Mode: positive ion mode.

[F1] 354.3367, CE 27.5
[55.0550,126] = C4H7+
[67.0550,593] = C5H7+
[68.0584,126]
[69.0705,146] = C5H9+
[70.0657,218] = C4H8N+
[79.0548,156] = C6H7+
[81.0705,430] = C6H9+
[82.0739,116]
[88.0762,317] = C4H10NO+
[93.0704,172] = C7H9+
[94.0736,78]
[95.0861,365] = C7H11+
[96.0894,124]
[106.0867,114] = C4H12NO2+
[107.0860,64] = C8H11+
[108.0893,98]
[109.1016,168] = C8H13+
[121.1014,110] = C9H13+
[163.1485,60] = C12H19+
[244.2140,104]
[262.2244,258]
[354.3362,1000] = C22H44NO2+ (precursor)
Assignment: Composition C22H44NO2+; not identified further. (p = 0.99).
Ranked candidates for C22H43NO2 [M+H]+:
CCCCCC=CCC=CCCCCCCCCN(CCO)CCO: 32%
something else: 68%

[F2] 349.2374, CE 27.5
[55.0550,579] = C4H7+
[67.0549,589] = C5H7+
[79.0552,326] = C6H7+
[81.0704,1000] = C6H9+
[93.0706,597] = C7H9+
[98.9761,358]
[107.0857,472] = C8H11+
[121.1015,467] = C9H13+
[133.1008,413] = C10H13+
[143.0876,404]
[237.9111,388]
[349.2369,673] = C21H33O4+ (precursor)
Assignment: Composition C21H33O4+; not identified further. (p = 0.99).

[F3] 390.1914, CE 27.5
[56.0502,100] = C3H6N+
[67.0550,118] = C5H7+
[79.0548,81] = C6H7+
[81.0707,87] = C6H9+
[84.0450,1000] = C4H6NO+
[84.0810,81] = C5H10N+
[91.0548,134] = C7H7+
[102.0553,329] = C4H8NO2+
[105.0706,90] = C8H9+
[117.0702,144] = C9H9+
[129.0699,125] = C10H9+
[130.0500,337] = C5H8NO3+
[131.0858,131] = C10H11+
[141.0698,102] = C11H9+
[147.0808,157] = C10H11O+
[148.0603,346] = C5H10NO4+
[155.0854,141] = C12H11+
[159.0805,231] = C11H11O+
[183.1169,579] = C14H15+
[197.1328,134] = C15H17+
[225.1275,346] = C16H17O+
[243.1384,308] = C16H19O2+
Assignment: Composition C21H28NO6+; not identified further. Likely class: Carboxylic acids and derivatives. (p = 1.00).

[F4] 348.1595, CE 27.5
[68.0189,42]
[91.0548,125] = C7H7+
[93.0703,172] = C7H9+
[95.0493,77] = C6H7O+
[103.0546,97] = C8H7+
[105.8506,52]
[107.0492,238] = C7H7O+
[117.0706,62] = C9H9+
[118.0655,111] = C8H8N+
[121.0650,1000] = C8H9O+
[124.0735,45]
[132.0807,77] = C9H10N+
[137.0600,65] = C8H9O2+
[143.0731,57]
[144.0807,358] = C10H10N+
[156.0817,57] = C11H10N+
[199.8734,56]
[254.1183,108] = C16H16NO2+ (C6H6O lost)
[348.1591,807] = C22H22NO3+ (precursor)
Assignment: Composition C22H22NO3+; not identified further. (p = 0.98).

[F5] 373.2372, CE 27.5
[55.0550,324] = C4H7+
[57.0343,561] = C3H5O+
[67.0549,675] = C5H7+
[71.0497,361] = C4H7O+
[79.0550,544] = C6H7+
[81.0704,405] = C6H9+
[91.0546,1000] = C7H7+
[93.0703,540] = C7H9+
[95.0860,689] = C7H11+
[105.0704,524] = C8H9+
[117.0702,554] = C9H9+
[119.0859,320] = C9H11+
[129.0549,321] = C6H9O3+
[129.0698,785] = C10H9+
[131.0854,477] = C10H11+
[133.1012,320] = C10H13+
[143.0857,525] = C11H11+
[145.1009,361] = C11H13+
[155.0856,518] = C12H11+
[157.1016,461] = C12H13+
[281.1896,386]
[373.2365,336] = C23H33O4+ (precursor)
Assignment: Composition C23H33O4+; not identified further. (p = 1.00).
Ranked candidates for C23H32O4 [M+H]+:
Prorenoate, CC12CCC(=O)C=C1C1CC1C1C2CCC2(C)C1CCC2(O)CCC(=O)O: 14%
something else: 86%

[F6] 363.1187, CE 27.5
[105.0338,39]
[193.0346,265] = C6H9O7+
[216.0505,149] = C8H10NO6+
[239.0664,97] = C10H11N2O5+
[253.0719,31]
[263.0565,98] = C13H11O6+
[273.0960,46]
[281.0656,545] = C13H13O7+ (C4H6N2 lost)
[281.0950,40]
[296.1130,63] = C14H18NO6+ (C3HNO lost)
[299.0768,272]
[304.0814,681] = C15H14NO6+ (C2H5NO lost)
[305.0854,46]
[317.0865,302]
[322.0921,618] = C15H16NO7+ (C2H3N lost)
[323.0958,43]
[327.0974,37]
[340.1026,273]
[341.1042,38]
[345.1080,1000] = C17H17N2O6+ (H2O lost)
[346.1107,65]
[363.1178,204] = C17H19N2O7+ (precursor)
Assignment: Level 4: C17H18N2O7 | [M+H]+.

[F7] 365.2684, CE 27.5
[55.0549,100] = C4H7+
[57.0342,108] = C3H5O+
[59.0499,264] = C3H7O+
[67.0549,928] = C5H7+
[69.0705,128] = C5H9+
[79.0549,218] = C6H7+
[81.0705,1000] = C6H9+
[91.0547,166] = C7H7+
[93.0703,323] = C7H9+
[95.0860,739] = C7H11+
[105.0701,132] = C8H9+
[107.0857,189] = C8H11+
[109.1015,369] = C8H13+
[121.1014,180] = C9H13+
[123.1171,225] = C9H15+
[133.1012,118] = C10H13+
[135.1166,93] = C10H15+
[149.1326,134] = C11H17+
[289.2523,134]
[315.2318,170] = C21H31O2+ (CH6O2 lost)
[333.2414,433]
[365.2694,131] = C22H37O4+ (precursor)
Assignment: Composition C22H37O4+; not identified further. (p = 0.99).

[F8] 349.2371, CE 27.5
[67.0549,440] = C5H7+
[69.0705,120] = C5H9+
[79.0548,705] = C6H7+
[81.0705,461] = C6H9+
[91.0547,450] = C7H7+
[93.0703,1000] = C7H9+
[95.0496,169] = C6H7O+
[95.0860,324] = C7H11+
[105.0702,261] = C8H9+
[107.0857,527] = C8H11+
[109.1016,106] = C8H13+
[115.0392,110] = C5H7O3+
[117.0699,91] = C9H9+
[119.0856,230] = C9H11+
[121.1015,365] = C9H13+
[133.1014,136] = C10H13+
[135.1169,415] = C10H15+
[145.1014,157] = C11H13+
[147.1170,123] = C11H15+
[149.1329,200] = C11H17+
[331.2264,166]
[349.2367,576] = C21H33O4+ (precursor)
Assignment: Composition C21H33O4+; not identified further. (p = 1.00).

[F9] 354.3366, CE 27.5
[57.0708,834] = C4H9+
[60.0586,506]
[69.0708,627] = C5H9+
[71.0864,789] = C5H11+
[81.0704,1000] = C6H9+
[83.0861,826] = C6H11+
[105.0539,620]
[147.9207,608]
[151.0493,662]
[263.8013,645]
Assignment: Composition C22H44NO2+; not identified further. (p = 0.98).

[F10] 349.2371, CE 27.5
[55.0549,255] = C4H7+
[57.0708,115] = C4H9+
[67.0549,749] = C5H7+
[69.0708,455] = C5H9+
[71.0863,900] = C5H11+
[79.0550,288] = C6H7+
[81.0705,571] = C6H9+
[83.0862,121] = C6H11+
[91.0550,240] = C7H7+
[93.0705,336] = C7H9+
[95.0498,195] = C6H7O+
[95.0863,424] = C7H11+
[99.0809,1000] = C6H11O+
[105.0706,215] = C8H9+
[107.0863,144] = C8H11+
[109.1018,294] = C8H13+
[125.9513,120]
[127.0397,249] = C6H7O3+
[135.1174,250] = C10H15+
[203.1730,124]
[244.0232,135]
[349.2364,293] = C21H33O4+ (precursor)
Assignment: Composition C21H33O4+; not identified further. (p = 1.00).

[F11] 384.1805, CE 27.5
[67.0548,73] = C5H7+
[70.0658,38]
[91.0546,181] = C7H7+
[95.0495,67] = C6H7O+
[107.0495,1000] = C7H7O+
[119.0494,134] = C8H7O+
[121.0651,102] = C8H9O+
[133.0652,49] = C9H9O+
[137.0597,423] = C8H9O2+
[145.0648,147] = C10H9O+
[157.0649,91] = C11H9O+
[159.0803,124] = C11H11O+
[161.0964,56] = C11H13O+
[171.0809,58] = C12H11O+
[185.0959,101] = C13H13O+
[187.0751,54] = C12H11O2+
[195.0805,58] = C14H11O+
[213.0908,158] = C14H13O2+
[231.1020,44] = C14H15O3+
[243.1017,40] = C15H15O3+
[367.1538,564] = C22H23O5+ (NH3 lost)
[384.1805,302] = C22H26NO5+ (precursor)
Assignment: Composition C22H26NO5+; not identified further. (p = 0.99).

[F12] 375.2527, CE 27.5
[55.0549,475] = C4H7+
[67.0549,834] = C5H7+
[79.0549,498] = C6H7+
[81.0704,587] = C6H9+
[91.0548,1000] = C7H7+
[93.0704,549] = C7H9+
[95.0861,377] = C7H11+
[105.0702,542] = C8H9+
[117.0702,736] = C9H9+
[119.0855,518] = C9H11+
[129.0700,539] = C10H9+
[131.0859,990] = C10H11+
[133.1010,347] = C10H13+
[143.0852,306] = C11H11+
[145.1015,432] = C11H13+
[147.1167,436] = C11H15+
[157.1008,349] = C12H13+
[169.1017,330] = C13H13+
[171.1160,360]
[265.1946,433]
[283.2058,642] = C20H27O+ (C3H8O3 lost)
[375.2529,924] = C23H35O4+ (precursor)
Assignment: Composition C23H35O4+; not identified further. (p = 1.00).

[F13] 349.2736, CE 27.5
[55.0550,94] = C4H7+
[57.0707,90] = C4H9+
[67.0550,72] = C5H7+
[69.0706,79] = C5H9+
[71.0861,52] = C5H11+
[81.0705,112] = C6H9+
[91.0547,75] = C7H7+
[93.0702,76] = C7H9+
[95.0861,97] = C7H11+
[107.0861,92] = C8H11+
[109.0651,224] = C7H9O+
[109.1013,52] = C8H13+
[119.0857,76] = C9H11+
[121.1021,51] = C9H13+
[123.0806,570] = C8H11O+
[135.0806,101] = C9H11O+
[135.1178,49] = C10H15+
[149.0971,46] = C10H13O+
[179.1431,1000] = C12H19O+
[293.2099,69]
[331.2618,80]
[349.2728,892] = C22H37O3+ (precursor)
Assignment: Composition C22H37O3+; not identified further. (p = 1.00).

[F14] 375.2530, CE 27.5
[67.0550,357] = C5H7+
[69.0705,203] = C5H9+
[79.0548,263] = C6H7+
[81.0706,356] = C6H9+
[91.0548,646] = C7H7+
[95.0861,377] = C7H11+
[105.0703,327] = C8H9+
[117.0701,1000] = C9H9+
[119.0856,286] = C9H11+
[129.0701,525] = C10H9+
[131.0857,632] = C10H11+
[133.1015,224] = C10H13+
[143.0857,325] = C11H11+
[145.1014,283] = C11H13+
[157.1016,220] = C12H13+
[171.1171,284] = C13H15+
[185.1325,321] = C14H17+
[195.1178,204] = C15H15+
[199.1488,235] = C15H19+
[265.1952,367] = C20H25+
[283.2057,501] = C20H27O+ (C3H8O3 lost)
[375.2537,717] = C23H35O4+ (precursor)
Assignment: Composition C23H35O4+; not identified further. (p = 1.00).

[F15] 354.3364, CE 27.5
[57.0707,201] = C4H9+
[58.0659,317] = C3H8N+
[69.0706,403] = C5H9+
[81.0706,322] = C6H9+
[354.3364,1000] = C22H44NO2+ (precursor)
Assignment: Composition C22H44NO2+; not identified further. (p = 0.99).

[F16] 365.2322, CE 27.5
[55.0186,100] = C3H3O+
[55.0551,118] = C4H7+
[67.0549,354] = C5H7+
[69.0706,130] = C5H9+
[79.0549,189] = C6H7+
[81.0705,1000] = C6H9+
[91.0549,189] = C7H7+
[93.0704,203] = C7H9+
[95.0497,106] = C6H7O+
[95.0859,239] = C7H11+
[105.0703,202] = C8H9+
[107.0859,141] = C8H11+
[109.0651,271] = C7H9O+
[109.1016,160] = C8H13+
[119.0856,127] = C9H11+
[121.1015,90] = C9H13+
[123.0809,124] = C8H11O+
[127.0395,168] = C6H7O3+
[145.1011,98] = C11H13+
[329.2108,117]
[347.2210,275]
[365.2299,187] = C21H33O5+ (precursor)
Assignment: Composition C21H33O5+; not identified further. (p = 1.00).

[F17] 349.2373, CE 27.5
[55.0187,740] = C3H3O+
[55.0551,912] = C4H7+
[67.0550,623] = C5H7+
[69.0707,813] = C5H9+
[79.0549,382] = C6H7+
[81.0705,926] = C6H9+
[83.0861,1000] = C6H11+
[91.0548,492] = C7H7+
[93.0704,516] = C7H9+
[95.0861,403] = C7H11+
[97.0652,676] = C6H9O+
[105.0701,210] = C8H9+
[107.0860,298] = C8H11+
[109.1019,225] = C8H13+
[111.0808,227] = C7H11O+
[115.0394,215] = C5H7O3+
[119.0858,212] = C9H11+
[121.1014,280] = C9H13+
[127.0389,439] = C6H7O3+
[135.1171,257] = C10H15+
[331.2258,236]
[349.2372,604] = C21H33O4+ (precursor)
Assignment: Composition C21H33O4+; not identified further. (p = 1.00).

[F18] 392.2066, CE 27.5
[84.0449,1000] = C4H6NO+
[91.0547,199] = C7H7+
[93.0705,99] = C7H9+
[102.0553,474] = C4H8NO2+
[105.0702,199] = C8H9+
[119.0857,206] = C9H11+
[120.0807,114] = C8H10N+
[129.0698,124] = C10H9+
[130.0500,368] = C5H8NO3+
[131.0855,189] = C10H11+
[143.0856,163] = C11H11+
[147.0801,108] = C10H11O+
[148.0603,444] = C5H10NO4+
[157.1017,110] = C12H13+
[161.0964,158] = C11H13O+
[199.1485,101] = C15H19+
[245.1535,334] = C16H21O2+
[263.1641,99] = C16H23O3+
[328.1905,98] = C20H26NO3+ (CH2O2 + H2O lost)
[346.2010,153]
[374.1966,247] = C21H28NO5+ (H2O lost)
[392.2064,205] = C21H30NO6+ (precursor)
Assignment: Composition C21H30NO6+; not identified further. (p = 1.00).

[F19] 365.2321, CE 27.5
[55.0549,105] = C4H7+
[56.9655,132]
[67.0548,327] = C5H7+
[69.0705,251] = C5H9+
[79.0548,163] = C6H7+
[81.0705,323] = C6H9+
[83.0496,101] = C5H7O+
[91.0548,266] = C7H7+
[93.0705,307] = C7H9+
[95.0496,127] = C6H7O+
[95.0861,401] = C7H11+
[105.0702,399] = C8H9+
[107.0860,171] = C8H11+
[119.0857,175] = C9H11+
[123.0807,134] = C8H11O+
[127.0391,138] = C6H7O3+
[133.1012,152] = C10H13+
[147.1157,140]
[283.1581,136]
[324.1869,115]
[329.2086,144]
[347.2223,1000] = C21H31O4+ (H2O lost)
Assignment: Composition C21H33O5+; not identified further. (p = 1.00).

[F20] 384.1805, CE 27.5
[70.0658,44] = C4H8N+
[84.0814,83] = C5H10N+
[86.0969,44] = C5H12N+
[91.0548,154] = C7H7+
[107.0495,1000] = C7H7O+
[119.0494,158] = C8H7O+
[136.0762,50] = C8H10NO+
[137.0597,301] = C8H9O2+
[145.0648,119] = C10H9O+
[147.0803,47] = C10H11O+
[157.0647,138] = C11H9O+
[159.0805,58] = C11H11O+
[161.0965,52] = C11H13O+
[167.0853,79] = C13H11+
[171.0801,65] = C12H11O+
[185.0964,105] = C13H13O+
[187.0755,56] = C12H11O2+
[195.0805,75] = C14H11O+
[213.0912,224] = C14H13O2+
[231.1012,53] = C14H15O3+
[367.1537,524]
[384.1800,197] = C22H26NO5+ (precursor)
Assignment: Composition C22H26NO5+; not identified further. (p = 0.99).

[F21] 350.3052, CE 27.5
[55.0549,51] = C4H7+
[60.0815,1000] = C3H10N+
[67.0548,112] = C5H7+
[69.0705,74] = C5H9+
[71.0862,118] = C5H11+
[79.0549,58] = C6H7+
[81.0705,86] = C6H9+
[89.0602,51]
[93.0702,54] = C7H9+
[95.0854,50] = C7H11+
[97.0653,58] = C6H9O+
[99.0803,47] = C6H11O+
[105.0706,51] = C8H9+
[107.0858,49] = C8H11+
[109.0654,80] = C7H9O+
[119.0862,45] = C9H11+
[151.0969,63]
[252.2326,117] = C16H30NO+ (C6H10O lost)
[254.8776,48]
[270.9798,49]
[291.2299,94]
[350.3055,380] = C22H40NO2+ (precursor)
Assignment: Ion C22H40NO2+, likely [M+H]+ of C22H39NO2; structure open. Likely class: Fatty Acyls. (p = 0.93).

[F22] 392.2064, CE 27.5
[84.0450,1000] = C4H6NO+
[91.0549,164] = C7H7+
[102.0552,480] = C4H8NO2+
[105.0703,251] = C8H9+
[119.0861,141] = C9H11+
[129.0699,114] = C10H9+
[130.0500,351] = C5H8NO3+
[131.0858,125] = C10H11+
[143.0852,145] = C11H11+
[147.0807,161] = C10H11O+
[148.0601,431] = C5H10NO4+
[157.1022,94] = C12H13+
[161.0965,159] = C11H13O+
[185.1335,112] = C14H17+
[217.1597,183] = C15H21O+
[227.1438,94] = C16H19O+
[245.1530,330]
[263.1657,110] = C16H23O3+
[328.1881,103] = C17H28O6+•
[346.2000,183]
[374.1961,122] = C21H28NO5+ (H2O lost)
[392.2074,298] = C21H30NO6+ (precursor)
Assignment: Composition C21H30NO6+; not identified further. (p = 1.00).

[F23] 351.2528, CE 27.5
[55.0550,257] = C4H7+
[67.0548,471] = C5H7+
[71.0864,1000] = C5H11+
[76.1008,186]
[81.0705,570] = C6H9+
[91.0544,340] = C7H7+
[93.0707,432] = C7H9+
[95.0859,465] = C7H11+
[99.0811,699] = C6H11O+
[100.9110,175]
[104.9016,183]
[105.0702,465] = C8H9+
[107.0860,323] = C8H11+
[121.0508,181] = C4H9O4+
[121.1017,210] = C9H13+
[131.0858,344] = C10H11+
[133.1015,515] = C10H13+
[173.1338,285] = C13H17+
[187.1486,299] = C14H19+
[351.2505,460] = C21H35O4+ (precursor)
Assignment: Composition C21H35O4+; not identified further. (p = 0.99).
Ranked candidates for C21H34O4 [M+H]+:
5-trans U-46619, CCCCCC(O)C=CC1C2CC(CO2)C1CC=CCCCC(=O)O: 16%
5-trans U-44069, CCCCCC(O)C=CC1C2COC(C2)C1CC=CCCCC(=O)O: 8%
CCCCCC(=O)C=CC1CCC(O)C1CC=CCCCC(=O)OC: 7%
CCCCCC(=O)C=CC1CCC(O)C1CC=CCCCCC(=O)O: 4%
something else: 65%

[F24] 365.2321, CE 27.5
[55.0186,252] = C3H3O+
[55.0551,313] = C4H7+
[67.0549,486] = C5H7+
[69.0706,317] = C5H9+
[78.9952,201]
[79.0547,220] = C6H7+
[81.0705,1000] = C6H9+
[91.0544,281] = C7H7+
[93.0703,240] = C7H9+
[95.0860,526] = C7H11+
[97.0650,287] = C6H9O+
[105.0698,399] = C8H9+
[107.0863,224] = C8H11+
[109.0649,231] = C7H9O+
[109.1015,372] = C8H13+
[123.0801,262] = C8H11O+
[131.0864,224] = C10H11+
[347.2213,659]
[365.2313,321] = C21H33O5+ (precursor)
Assignment: Composition C21H33O5+; not identified further. (p = 1.00).

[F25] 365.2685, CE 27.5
[55.0550,39] = C4H7+
[67.0549,53] = C5H7+
[69.0707,95] = C5H9+
[79.0547,33] = C6H7+
[81.0704,83] = C6H9+
[91.0548,38] = C7H7+
[93.0702,40] = C7H9+
[95.0860,72] = C7H11+
[107.0857,49] = C8H11+
[109.0651,45] = C7H9O+
[111.0445,64] = C6H7O2+
[121.1010,35] = C9H13+
[123.0809,84] = C8H11O+
[125.0599,48] = C7H9O2+
[151.0760,44] = C9H11O2+
[152.0838,36]
[165.0908,196] = C10H13O2+
[179.1064,37] = C11H15O2+
[305.2470,101]
[319.2625,55]
[347.2583,510] = C22H35O3+ (H2O lost)
[365.2685,1000] = C22H37O4+ (precursor)
Assignment: Ion C22H37O4+, likely [M+H]+ of C22H36O4; structure open. (p = 0.98).

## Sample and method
Species named by the depositors: Marchantia polymorpha
Instrument: Q Exactive
Study: Reference metabolome of Marchantia polymorpha, several tissues, redundant spectra removed
